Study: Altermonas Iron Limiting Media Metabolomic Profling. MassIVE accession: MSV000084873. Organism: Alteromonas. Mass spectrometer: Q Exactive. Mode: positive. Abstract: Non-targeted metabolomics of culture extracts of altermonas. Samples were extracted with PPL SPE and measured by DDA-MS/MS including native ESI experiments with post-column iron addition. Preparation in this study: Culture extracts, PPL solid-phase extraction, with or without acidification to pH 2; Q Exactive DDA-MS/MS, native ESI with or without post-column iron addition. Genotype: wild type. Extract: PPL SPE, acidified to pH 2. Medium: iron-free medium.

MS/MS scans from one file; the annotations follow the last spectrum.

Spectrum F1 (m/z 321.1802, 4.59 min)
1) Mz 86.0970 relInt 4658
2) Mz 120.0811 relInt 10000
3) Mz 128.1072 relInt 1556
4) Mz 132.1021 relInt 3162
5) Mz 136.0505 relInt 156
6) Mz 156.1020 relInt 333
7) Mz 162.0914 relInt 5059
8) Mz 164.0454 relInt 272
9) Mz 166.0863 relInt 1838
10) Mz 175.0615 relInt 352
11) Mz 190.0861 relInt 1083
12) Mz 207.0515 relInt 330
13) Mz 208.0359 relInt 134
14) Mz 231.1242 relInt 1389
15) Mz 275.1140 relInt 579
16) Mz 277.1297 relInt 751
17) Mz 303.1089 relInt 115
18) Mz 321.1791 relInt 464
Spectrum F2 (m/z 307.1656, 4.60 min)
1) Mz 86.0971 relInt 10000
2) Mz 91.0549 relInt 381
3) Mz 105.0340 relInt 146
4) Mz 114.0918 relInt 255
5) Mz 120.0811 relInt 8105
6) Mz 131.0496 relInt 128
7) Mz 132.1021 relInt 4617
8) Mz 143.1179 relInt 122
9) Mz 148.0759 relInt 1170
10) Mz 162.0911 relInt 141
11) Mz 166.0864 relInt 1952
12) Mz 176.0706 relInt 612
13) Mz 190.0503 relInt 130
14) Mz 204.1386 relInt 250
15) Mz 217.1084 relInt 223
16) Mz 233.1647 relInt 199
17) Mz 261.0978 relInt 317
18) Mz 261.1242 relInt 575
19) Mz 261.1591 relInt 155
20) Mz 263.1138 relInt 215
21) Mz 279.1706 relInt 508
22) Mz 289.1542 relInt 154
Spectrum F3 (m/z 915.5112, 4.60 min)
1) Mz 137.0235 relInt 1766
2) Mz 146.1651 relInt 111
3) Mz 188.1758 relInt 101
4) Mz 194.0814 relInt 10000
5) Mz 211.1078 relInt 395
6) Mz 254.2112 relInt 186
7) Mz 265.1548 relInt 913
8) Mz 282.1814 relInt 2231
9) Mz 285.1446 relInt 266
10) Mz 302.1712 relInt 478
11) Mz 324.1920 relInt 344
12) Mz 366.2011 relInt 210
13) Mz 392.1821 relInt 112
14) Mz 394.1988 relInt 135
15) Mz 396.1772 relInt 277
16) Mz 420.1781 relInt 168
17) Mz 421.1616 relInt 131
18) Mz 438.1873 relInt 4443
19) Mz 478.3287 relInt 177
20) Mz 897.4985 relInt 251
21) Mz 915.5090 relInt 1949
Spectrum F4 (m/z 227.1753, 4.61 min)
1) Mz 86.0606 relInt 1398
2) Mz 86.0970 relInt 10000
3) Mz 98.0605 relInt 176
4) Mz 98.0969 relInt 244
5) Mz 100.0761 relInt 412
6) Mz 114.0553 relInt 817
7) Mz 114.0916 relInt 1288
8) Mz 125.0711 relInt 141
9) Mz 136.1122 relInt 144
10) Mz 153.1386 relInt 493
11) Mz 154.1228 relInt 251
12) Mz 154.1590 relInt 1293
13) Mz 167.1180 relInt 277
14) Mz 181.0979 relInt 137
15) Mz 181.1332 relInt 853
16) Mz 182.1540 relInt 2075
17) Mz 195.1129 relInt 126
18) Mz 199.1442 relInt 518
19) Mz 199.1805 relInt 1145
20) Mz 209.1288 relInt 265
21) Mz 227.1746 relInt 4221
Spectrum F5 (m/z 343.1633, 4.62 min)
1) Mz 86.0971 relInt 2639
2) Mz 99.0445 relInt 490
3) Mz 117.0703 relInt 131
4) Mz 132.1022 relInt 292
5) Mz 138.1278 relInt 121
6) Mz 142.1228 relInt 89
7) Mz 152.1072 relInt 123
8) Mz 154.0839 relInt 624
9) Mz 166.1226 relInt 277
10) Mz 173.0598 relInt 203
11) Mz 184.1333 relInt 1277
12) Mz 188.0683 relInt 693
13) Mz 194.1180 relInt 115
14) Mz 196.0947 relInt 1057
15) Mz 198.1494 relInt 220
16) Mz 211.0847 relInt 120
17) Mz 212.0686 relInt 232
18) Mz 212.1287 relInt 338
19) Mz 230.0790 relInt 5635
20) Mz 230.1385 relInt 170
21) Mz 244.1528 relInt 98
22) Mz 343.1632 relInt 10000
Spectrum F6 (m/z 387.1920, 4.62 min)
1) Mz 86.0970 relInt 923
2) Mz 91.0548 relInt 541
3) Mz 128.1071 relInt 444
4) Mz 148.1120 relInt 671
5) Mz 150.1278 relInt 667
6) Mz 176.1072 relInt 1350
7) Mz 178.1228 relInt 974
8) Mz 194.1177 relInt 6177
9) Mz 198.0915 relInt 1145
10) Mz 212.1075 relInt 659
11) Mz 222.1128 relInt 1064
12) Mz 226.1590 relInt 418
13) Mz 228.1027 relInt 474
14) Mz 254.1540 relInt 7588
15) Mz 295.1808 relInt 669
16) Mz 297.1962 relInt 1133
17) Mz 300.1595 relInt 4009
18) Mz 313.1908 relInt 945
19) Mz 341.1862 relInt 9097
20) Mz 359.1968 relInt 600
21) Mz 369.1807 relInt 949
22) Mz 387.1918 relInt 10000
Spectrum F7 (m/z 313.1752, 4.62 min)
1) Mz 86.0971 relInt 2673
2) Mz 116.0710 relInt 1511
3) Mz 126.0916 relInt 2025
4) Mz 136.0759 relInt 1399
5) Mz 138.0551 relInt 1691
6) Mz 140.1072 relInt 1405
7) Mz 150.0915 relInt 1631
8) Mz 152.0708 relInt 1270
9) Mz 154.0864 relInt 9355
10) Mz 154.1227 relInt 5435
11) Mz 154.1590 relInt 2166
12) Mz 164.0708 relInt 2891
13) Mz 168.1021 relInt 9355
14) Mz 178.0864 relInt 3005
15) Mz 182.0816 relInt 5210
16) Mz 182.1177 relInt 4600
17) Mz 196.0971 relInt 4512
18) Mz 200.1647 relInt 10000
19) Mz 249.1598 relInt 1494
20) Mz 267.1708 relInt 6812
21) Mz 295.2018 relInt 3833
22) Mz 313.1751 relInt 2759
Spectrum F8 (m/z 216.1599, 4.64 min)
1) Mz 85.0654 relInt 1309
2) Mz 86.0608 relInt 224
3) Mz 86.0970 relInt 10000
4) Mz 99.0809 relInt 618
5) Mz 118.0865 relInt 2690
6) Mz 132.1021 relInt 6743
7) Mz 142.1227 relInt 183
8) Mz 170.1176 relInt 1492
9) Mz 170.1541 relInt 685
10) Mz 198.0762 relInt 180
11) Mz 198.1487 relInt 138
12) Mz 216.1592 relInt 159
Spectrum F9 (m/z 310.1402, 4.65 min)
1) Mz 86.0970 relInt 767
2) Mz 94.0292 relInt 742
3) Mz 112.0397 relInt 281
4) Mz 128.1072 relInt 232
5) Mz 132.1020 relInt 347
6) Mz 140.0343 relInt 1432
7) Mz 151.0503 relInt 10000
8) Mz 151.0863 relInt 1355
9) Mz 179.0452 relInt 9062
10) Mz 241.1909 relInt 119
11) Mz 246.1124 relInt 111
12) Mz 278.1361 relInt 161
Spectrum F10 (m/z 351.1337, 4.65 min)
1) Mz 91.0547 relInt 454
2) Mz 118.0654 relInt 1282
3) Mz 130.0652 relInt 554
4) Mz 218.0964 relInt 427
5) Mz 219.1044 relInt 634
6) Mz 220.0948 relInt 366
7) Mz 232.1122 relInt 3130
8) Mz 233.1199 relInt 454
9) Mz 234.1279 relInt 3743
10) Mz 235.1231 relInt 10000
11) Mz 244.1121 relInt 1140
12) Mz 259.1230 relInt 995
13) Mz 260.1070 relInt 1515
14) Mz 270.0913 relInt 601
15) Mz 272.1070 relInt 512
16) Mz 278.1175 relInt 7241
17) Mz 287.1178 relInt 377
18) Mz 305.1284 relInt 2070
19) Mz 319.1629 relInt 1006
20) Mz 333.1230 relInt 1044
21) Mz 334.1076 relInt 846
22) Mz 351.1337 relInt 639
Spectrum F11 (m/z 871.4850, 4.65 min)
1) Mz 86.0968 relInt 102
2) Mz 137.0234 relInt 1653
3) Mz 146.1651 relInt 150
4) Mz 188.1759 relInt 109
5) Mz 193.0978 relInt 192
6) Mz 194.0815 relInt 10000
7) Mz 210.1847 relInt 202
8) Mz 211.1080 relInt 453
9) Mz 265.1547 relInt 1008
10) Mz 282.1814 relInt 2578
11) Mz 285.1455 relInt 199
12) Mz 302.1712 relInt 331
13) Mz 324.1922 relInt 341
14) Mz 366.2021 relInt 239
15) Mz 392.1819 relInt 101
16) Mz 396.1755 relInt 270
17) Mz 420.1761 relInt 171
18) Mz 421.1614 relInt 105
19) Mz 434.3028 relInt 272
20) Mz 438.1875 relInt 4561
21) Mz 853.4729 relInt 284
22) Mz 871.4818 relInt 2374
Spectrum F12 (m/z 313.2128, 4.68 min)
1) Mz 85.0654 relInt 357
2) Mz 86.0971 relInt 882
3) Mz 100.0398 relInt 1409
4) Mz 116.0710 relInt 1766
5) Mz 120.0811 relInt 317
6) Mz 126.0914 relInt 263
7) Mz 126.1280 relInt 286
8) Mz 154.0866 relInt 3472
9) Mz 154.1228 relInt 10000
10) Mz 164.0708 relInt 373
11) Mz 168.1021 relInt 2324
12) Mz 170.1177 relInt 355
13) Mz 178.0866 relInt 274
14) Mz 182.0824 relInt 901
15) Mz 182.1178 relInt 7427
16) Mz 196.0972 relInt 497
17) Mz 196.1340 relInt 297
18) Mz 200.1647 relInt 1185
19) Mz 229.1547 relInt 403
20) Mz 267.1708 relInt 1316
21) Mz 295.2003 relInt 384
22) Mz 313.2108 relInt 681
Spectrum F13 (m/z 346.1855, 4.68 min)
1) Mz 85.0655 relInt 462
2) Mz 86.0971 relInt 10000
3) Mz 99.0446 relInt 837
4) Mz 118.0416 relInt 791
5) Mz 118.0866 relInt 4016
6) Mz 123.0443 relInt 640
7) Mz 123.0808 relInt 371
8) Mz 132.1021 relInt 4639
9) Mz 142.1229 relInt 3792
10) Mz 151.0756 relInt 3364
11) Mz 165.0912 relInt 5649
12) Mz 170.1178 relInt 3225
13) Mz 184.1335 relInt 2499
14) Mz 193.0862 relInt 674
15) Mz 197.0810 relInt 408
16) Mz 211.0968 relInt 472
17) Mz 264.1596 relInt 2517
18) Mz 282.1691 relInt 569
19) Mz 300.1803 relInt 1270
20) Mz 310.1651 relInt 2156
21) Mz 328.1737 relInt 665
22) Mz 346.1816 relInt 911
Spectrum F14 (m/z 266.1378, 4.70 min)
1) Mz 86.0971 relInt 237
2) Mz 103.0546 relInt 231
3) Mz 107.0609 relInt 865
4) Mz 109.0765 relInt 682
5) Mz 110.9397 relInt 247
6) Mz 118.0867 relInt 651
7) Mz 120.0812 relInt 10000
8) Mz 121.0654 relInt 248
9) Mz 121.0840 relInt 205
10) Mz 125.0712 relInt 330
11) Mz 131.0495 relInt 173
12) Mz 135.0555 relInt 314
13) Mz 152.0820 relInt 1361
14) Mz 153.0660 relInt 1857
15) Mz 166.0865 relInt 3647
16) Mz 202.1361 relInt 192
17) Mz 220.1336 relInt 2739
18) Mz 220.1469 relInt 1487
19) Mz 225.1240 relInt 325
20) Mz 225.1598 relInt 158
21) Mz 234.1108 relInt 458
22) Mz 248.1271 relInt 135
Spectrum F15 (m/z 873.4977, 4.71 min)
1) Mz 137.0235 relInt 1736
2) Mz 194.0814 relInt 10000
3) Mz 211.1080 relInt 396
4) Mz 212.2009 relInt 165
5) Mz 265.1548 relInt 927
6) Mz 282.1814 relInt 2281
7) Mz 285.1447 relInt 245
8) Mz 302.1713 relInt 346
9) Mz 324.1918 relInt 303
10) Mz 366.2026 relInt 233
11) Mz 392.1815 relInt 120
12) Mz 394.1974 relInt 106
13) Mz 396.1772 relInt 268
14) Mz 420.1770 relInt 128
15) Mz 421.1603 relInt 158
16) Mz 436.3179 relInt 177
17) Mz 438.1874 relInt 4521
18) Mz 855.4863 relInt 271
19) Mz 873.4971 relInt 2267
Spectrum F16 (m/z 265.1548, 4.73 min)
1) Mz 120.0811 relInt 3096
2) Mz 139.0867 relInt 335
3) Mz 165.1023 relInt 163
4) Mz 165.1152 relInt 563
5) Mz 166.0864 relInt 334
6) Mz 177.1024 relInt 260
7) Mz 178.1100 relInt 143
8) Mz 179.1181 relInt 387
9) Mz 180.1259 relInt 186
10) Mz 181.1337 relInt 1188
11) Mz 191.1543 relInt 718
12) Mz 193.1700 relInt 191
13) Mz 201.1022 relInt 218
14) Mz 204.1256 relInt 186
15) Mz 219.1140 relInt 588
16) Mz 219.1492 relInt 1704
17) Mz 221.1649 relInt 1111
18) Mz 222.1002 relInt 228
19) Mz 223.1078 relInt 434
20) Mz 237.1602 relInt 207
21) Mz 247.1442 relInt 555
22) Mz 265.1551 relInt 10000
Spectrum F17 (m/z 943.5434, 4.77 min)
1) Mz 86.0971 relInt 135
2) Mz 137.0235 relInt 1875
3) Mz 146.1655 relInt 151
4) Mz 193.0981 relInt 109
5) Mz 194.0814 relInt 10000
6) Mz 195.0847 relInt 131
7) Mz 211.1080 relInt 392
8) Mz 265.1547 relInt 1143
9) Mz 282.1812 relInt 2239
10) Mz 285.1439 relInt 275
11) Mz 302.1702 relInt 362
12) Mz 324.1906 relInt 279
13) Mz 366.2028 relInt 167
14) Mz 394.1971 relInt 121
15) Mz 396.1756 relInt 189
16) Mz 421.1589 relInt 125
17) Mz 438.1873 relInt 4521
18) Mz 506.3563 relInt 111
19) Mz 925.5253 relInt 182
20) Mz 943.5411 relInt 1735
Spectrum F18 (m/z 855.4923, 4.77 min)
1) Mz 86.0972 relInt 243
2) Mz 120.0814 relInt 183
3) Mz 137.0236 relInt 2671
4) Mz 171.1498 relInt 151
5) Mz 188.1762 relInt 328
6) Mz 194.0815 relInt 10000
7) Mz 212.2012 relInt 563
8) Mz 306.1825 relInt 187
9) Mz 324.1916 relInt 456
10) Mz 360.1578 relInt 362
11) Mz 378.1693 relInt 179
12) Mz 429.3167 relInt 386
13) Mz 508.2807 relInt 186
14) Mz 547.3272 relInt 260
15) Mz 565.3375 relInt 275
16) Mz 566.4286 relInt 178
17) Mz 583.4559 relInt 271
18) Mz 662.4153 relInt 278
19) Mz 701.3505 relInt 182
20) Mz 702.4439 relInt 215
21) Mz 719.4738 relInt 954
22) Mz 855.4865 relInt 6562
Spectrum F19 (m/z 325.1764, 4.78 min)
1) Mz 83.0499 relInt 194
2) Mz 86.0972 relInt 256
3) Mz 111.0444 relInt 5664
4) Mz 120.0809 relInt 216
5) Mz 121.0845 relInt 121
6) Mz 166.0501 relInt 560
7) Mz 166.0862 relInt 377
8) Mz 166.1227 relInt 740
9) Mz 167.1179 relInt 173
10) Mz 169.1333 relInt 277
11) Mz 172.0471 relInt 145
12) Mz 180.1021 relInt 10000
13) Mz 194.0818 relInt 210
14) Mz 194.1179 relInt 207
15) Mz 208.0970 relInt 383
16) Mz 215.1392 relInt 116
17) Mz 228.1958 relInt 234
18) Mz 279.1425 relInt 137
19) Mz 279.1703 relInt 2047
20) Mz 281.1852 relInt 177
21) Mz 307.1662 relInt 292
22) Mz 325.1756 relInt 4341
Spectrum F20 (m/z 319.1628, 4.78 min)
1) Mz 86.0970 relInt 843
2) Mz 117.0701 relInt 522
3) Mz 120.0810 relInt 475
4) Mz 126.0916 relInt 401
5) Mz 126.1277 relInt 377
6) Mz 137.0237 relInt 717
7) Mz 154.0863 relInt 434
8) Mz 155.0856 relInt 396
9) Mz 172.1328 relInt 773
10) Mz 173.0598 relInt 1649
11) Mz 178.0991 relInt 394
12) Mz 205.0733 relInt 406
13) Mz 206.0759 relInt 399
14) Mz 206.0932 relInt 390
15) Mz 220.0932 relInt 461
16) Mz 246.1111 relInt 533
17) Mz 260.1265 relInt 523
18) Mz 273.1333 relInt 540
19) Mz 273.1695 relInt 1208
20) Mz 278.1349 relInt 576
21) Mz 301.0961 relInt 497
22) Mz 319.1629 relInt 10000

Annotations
F1 (321.1802): Likely formula C17H24N2O4 ([M+H]+, ion C17H25N2O4+).
Structure candidates for C17H24N2O4 [M+H]+, most likely first: CC(=O)NC(Cc1ccccc1)C(=O)NC(CC(C)C)C(=O)O: 0.45; CC(=O)NC(CC(C)C)C(=O)NC(Cc1ccccc1)C(=O)O: 0.09; not listed: 0.46
Peak formulas, by exact mass: m/z 86.0970 C5H12N+; m/z 120.0811 C8H10N+; m/z 128.1072 C7H14NO+; m/z 132.1021 C6H14NO2+; m/z 162.0914 C10H12NO+; m/z 166.0863 C9H12NO2+; m/z 190.0861 C11H12NO2+; m/z 321.1791 C17H25N2O4+ (precursor)
F2 (307.1656): Ion formula C16H23N2O4+; adduct and structure open. Likely class: Carboxylic acids and derivatives.
Peak formulas, by exact mass: m/z 86.0971 C5H12N+; m/z 120.0811 C8H10N+; m/z 132.1021 C6H14NO2+; m/z 148.0759 C9H10NO+; m/z 166.0864 C9H12NO2+; m/z 176.0706 C10H10NO2+; m/z 261.1242 C14H17N2O3+ (loss of C2H6O); m/z 279.1706 C15H23N2O3+ (loss of CO)
F3 (915.5112): Not annotated.
F4 (227.1753): Ion formula C12H23N2O2+; adduct and structure open. Likely class: Carboxylic acids and derivatives.
Peak formulas, by exact mass: m/z 86.0606 C4H8NO+; m/z 86.0970 C5H12N+; m/z 100.0761 C5H10NO+; m/z 114.0553 C5H8NO2+; m/z 114.0916 C6H12NO+; m/z 153.1386 C9H17N2+ (loss of C3H6O2); m/z 154.1590 C10H20N+ (loss of C2H3NO2); m/z 181.1332 C10H17N2O+ (loss of C2H6O); m/z 182.1540 C11H20NO+ (loss of CH3NO); m/z 199.1442 C10H19N2O2+ (loss of C2H4); m/z 199.1805 C11H23N2O+ (loss of CO); m/z 227.1746 C12H23N2O2+ (precursor)
F5 (343.1633): Likely formula C17H24N2O4 ([M+Na]+, ion C17H24N2NaO4+). Likely class: Carboxylic acids and derivatives.
Peak formulas, by exact mass: m/z 86.0971 C5H12N+; m/z 99.0445 C5H7O2+; m/z 132.1022 C6H14NO2+; m/z 154.0839 C6H13NNaO2+; m/z 166.1226 C10H16NO+; m/z 184.1333 C10H18NO2+; m/z 188.0683 C9H11NNaO2+; m/z 196.0947 C8H15NNaO3+; m/z 212.0686 C11H11NNaO2+; m/z 212.1287 C11H18NO3+; m/z 230.0790 C11H13NNaO3+; m/z 343.1632 C17H24N2NaO4+ (precursor)
F6 (387.1920): Likely formula C21H26N2O5 ([M+H]+, ion C21H27N2O5+). Likely class: Carboxylic acids and derivatives.
Peak formulas, by exact mass: m/z 86.0970 C5H12N+; m/z 91.0548 C7H7+; m/z 128.1071 C7H14NO+; m/z 148.1120 C10H14N+; m/z 150.1278 C10H16N+; m/z 176.1072 C11H14NO+; m/z 178.1228 C11H16NO+; m/z 194.1177 C11H16NO2+; m/z 198.0915 C13H12NO+; m/z 212.1075 C14H14NO+; m/z 222.1128 C12H16NO3+; m/z 226.1590 C16H20N+; m/z 228.1027 C14H14NO2+; m/z 254.1540 C17H20NO+; m/z 295.1808 C19H23N2O+ (loss of C2H4O4); m/z 297.1962 C19H25N2O+ (loss of C2H2O4); m/z 300.1595 C18H22NO3+ (loss of C3H5NO2); m/z 313.1908 C19H25N2O2+ (loss of C2H2O3); m/z 341.1862 C20H25N2O3+ (loss of CH2O2); m/z 359.1968 C20H27N2O4+ (loss of CO); m/z 369.1807 C21H25N2O4+ (loss of H2O); m/z 387.1918 C21H27N2O5+ (precursor)
F7 (313.1752): Likely formula C15H24N2O5 ([M+H]+, ion C15H25N2O5+). Likely class: Carboxylic acids and derivatives.
Peak formulas, by exact mass: m/z 86.0971 C5H12N+; m/z 116.0710 C5H10NO2+; m/z 126.0916 C7H12NO+; m/z 136.0759 C8H10NO+; m/z 138.0551 C7H8NO2+; m/z 140.1072 C8H14NO+; m/z 150.0915 C9H12NO+; m/z 152.0708 C8H10NO2+; m/z 154.0864 C8H12NO2+; m/z 154.1227 C9H16NO+; m/z 154.1590 C10H20N+; m/z 164.0708 C9H10NO2+; m/z 168.1021 C9H14NO2+; m/z 178.0864 C10H12NO2+; m/z 182.0816 C9H12NO3+; m/z 182.1177 C10H16NO2+; m/z 196.0971 C10H14NO3+; m/z 200.1647 C11H22NO2+; m/z 249.1598 C14H21N2O2+ (loss of CH2O2 + H2O); m/z 267.1708 C14H23N2O3+ (loss of CH2O2); m/z 313.1751 C15H25N2O5+ (precursor)
F8 (216.1599): Likely formula C11H21NO3 ([M+H]+, ion C11H22NO3+). Likely class: Carboxylic acids and derivatives.
Peak formulas, by exact mass: m/z 85.0654 C5H9O+; m/z 86.0970 C5H12N+; m/z 99.0809 C6H11O+; m/z 118.0865 C5H12NO2+ (loss of C6H10O); m/z 132.1021 C6H14NO2+ (loss of C5H8O); m/z 170.1176 C9H16NO2+ (loss of C2H6O); m/z 170.1541 C10H20NO+ (loss of CH2O2); m/z 216.1592 C11H22NO3+ (precursor)
F9 (310.1402): Likely formula C14H19N3O5 ([M+H]+, ion C14H20N3O5+). Likely class: Carboxylic acids and derivatives.
Structure candidates for C14H19N3O5 [M+H]+, most likely first: CC(C)CC(NC(=O)CNC(=O)c1ncccc1O)C(=O)O (in silico): 0.17; CC(C)CC(NC(=O)CNC(=O)c1cccc(=O)[nH]1)C(=O)O (in silico): 0.03; not listed: 0.80
Peak formulas, by exact mass: m/z 86.0970 C5H12N+; m/z 94.0292 C5H4NO+; m/z 140.0343 C6H6NO3+; m/z 151.0503 C7H7N2O2+; m/z 151.0863 C8H11N2O+; m/z 179.0452 C8H7N2O3+
F10 (351.1337): Likely formula C20H18N2O4 ([M+H]+, ion C20H19N2O4+).
Peak formulas, by exact mass: m/z 91.0547 C7H7+; m/z 118.0654 C8H8N+; m/z 130.0652 C9H8N+; m/z 218.0964 C16H12N+; m/z 232.1122 C17H14N+; m/z 234.1279 C17H16N+; m/z 235.1231 C16H15N2+; m/z 244.1121 C18H14N+; m/z 259.1230 C18H15N2+ (loss of C2H4O4); m/z 260.1070 C18H14NO+ (loss of C2H5NO3); m/z 270.0913 C19H12NO+ (loss of CH7NO3); m/z 272.1070 C19H14NO+ (loss of CH5NO3); m/z 278.1175 C18H16NO2+ (loss of C2H3NO2); m/z 305.1284 C19H17N2O2+ (loss of CH2O2); m/z 333.1230 C20H17N2O3+ (loss of H2O); m/z 334.1076 C20H16NO4+ (loss of NH3); m/z 351.1337 C20H19N2O4+ (precursor)
F11 (871.4850): Unknown.
F12 (313.2128): Likely formula C16H28N2O4 ([M+H]+, ion C16H29N2O4+).
Peak formulas, by exact mass: m/z 86.0971 C5H12N+; m/z 100.0398 C4H6NO2+; m/z 116.0710 C5H10NO2+; m/z 154.0866 C8H12NO2+; m/z 154.1228 C9H16NO+; m/z 168.1021 C9H14NO2+; m/z 182.0824 C9H12NO3+; m/z 182.1178 C10H16NO2+; m/z 196.0972 C10H14NO3+; m/z 200.1647 C11H22NO2+; m/z 229.1547 C11H21N2O3+ (loss of C5H8O); m/z 267.1708 C14H23N2O3+ (loss of C2H6O); m/z 313.2108 C16H29N2O4+ (precursor)
F13 (346.1855): Likely formula C16H27NO7 ([M+H]+, ion C16H28NO7+).
Peak formulas, by exact mass: m/z 85.0655 C5H9O+; m/z 86.0971 C5H12N+; m/z 99.0446 C5H7O2+; m/z 118.0866 C5H12NO2+; m/z 123.0443 C7H7O2+; m/z 132.1021 C6H14NO2+; m/z 142.1229 C8H16NO+; m/z 151.0756 C9H11O2+; m/z 165.0912 C10H13O2+; m/z 170.1178 C9H16NO2+; m/z 184.1335 C10H18NO2+; m/z 197.0810 C10H13O4+; m/z 211.0968 C11H15O4+; m/z 264.1596 C15H22NO3+ (loss of CH6O4); m/z 282.1691 C15H24NO4+ (loss of CH2O2 + H2O); m/z 300.1803 C15H26NO5+ (loss of CH2O2); m/z 310.1651 C16H24NO5+ (loss of 2 H2O)
F14 (266.1378): Ion formula C14H20NO4+; adduct and structure open. Likely class: Carboxylic acids and derivatives.
Peak formulas, by exact mass: m/z 118.0867 C5H12NO2+; m/z 120.0812 C8H10N+; m/z 166.0865 C9H12NO2+; m/z 220.1336 C13H18NO2+ (loss of CH2O2)
F15 (873.4977): Not annotated.
F16 (265.1548): Ion formula C14H21N2O3+; adduct and structure open.
Peak formulas, by exact mass: m/z 120.0811 C8H10N+; m/z 139.0867 C7H11N2O+; m/z 165.1023 C9H13N2O+; m/z 165.1152 C10H15NO+•; m/z 166.0864 C9H12NO2+ (loss of C5H9NO); m/z 177.1024 C10H13N2O+ (loss of C4H8O2); m/z 179.1181 C10H15N2O+ (loss of C4H6O2); m/z 181.1337 C10H17N2O+ (loss of C4H4O2); m/z 191.1543 C12H19N2+ (loss of C2H2O3); m/z 193.1700 C12H21N2+ (loss of C2O3); m/z 201.1022 C12H13N2O+ (loss of C2H8O2); m/z 219.1140 C12H15N2O2+ (loss of C2H6O); m/z 219.1492 C13H19N2O+ (loss of CH2O2); m/z 221.1649 C13H21N2O+ (loss of CO2); m/z 223.1078 C11H15N2O3+ (loss of C3H6); m/z 237.1602 C13H21N2O2+ (loss of CO); m/z 247.1442 C14H19N2O2+ (loss of H2O); m/z 265.1551 C14H21N2O3+ (precursor)
F17 (943.5434): No annotation.
F18 (855.4923): Not annotated.
F19 (325.1764): Likely formula C16H24N2O5 ([M+H]+, ion C16H25N2O5+). Likely class: Carboxylic acids and derivatives.
Structure candidates for C16H24N2O5 [M+H]+, most likely first: CC(C)C(NC(=O)C1CCCN1Cc1ccc(CO)o1)C(=O)O (in silico): 0.20; not listed: 0.80
Peak formulas, by exact mass: m/z 111.0444 C6H7O2+; m/z 166.0501 C8H8NO3+; m/z 166.1227 C10H16NO+; m/z 180.1021 C10H14NO2+; m/z 279.1703 C15H23N2O3+ (loss of CH2O2); m/z 325.1756 C16H25N2O5+ (precursor)
F20 (319.1628): Ion formula C15H24N2NaO4+; adduct and structure open. This ion alone may not settle the call.
Peak formulas, by exact mass: m/z 86.0970 C5H12N+; m/z 117.0701 C9H9+; m/z 120.0810 C8H10N+; m/z 126.0916 C7H12NO+; m/z 126.1277 C8H16N+; m/z 137.0237 C7H5O3+; m/z 154.0863 C8H12NO2+; m/z 155.0856 C12H11+; m/z 172.1328 C9H18NO2+; m/z 173.0598 C11H9O2+; m/z 178.0991 C11H14O2+•; m/z 206.0932 C12H14O3+•; m/z 246.1111 C12H17NNaO3+ (loss of C3H7NO); m/z 260.1265 C13H19NNaO3+ (loss of C2H5NO); m/z 273.1333 C14H20NNaO3+•; m/z 319.1629 C15H24N2NaO4+ (precursor)
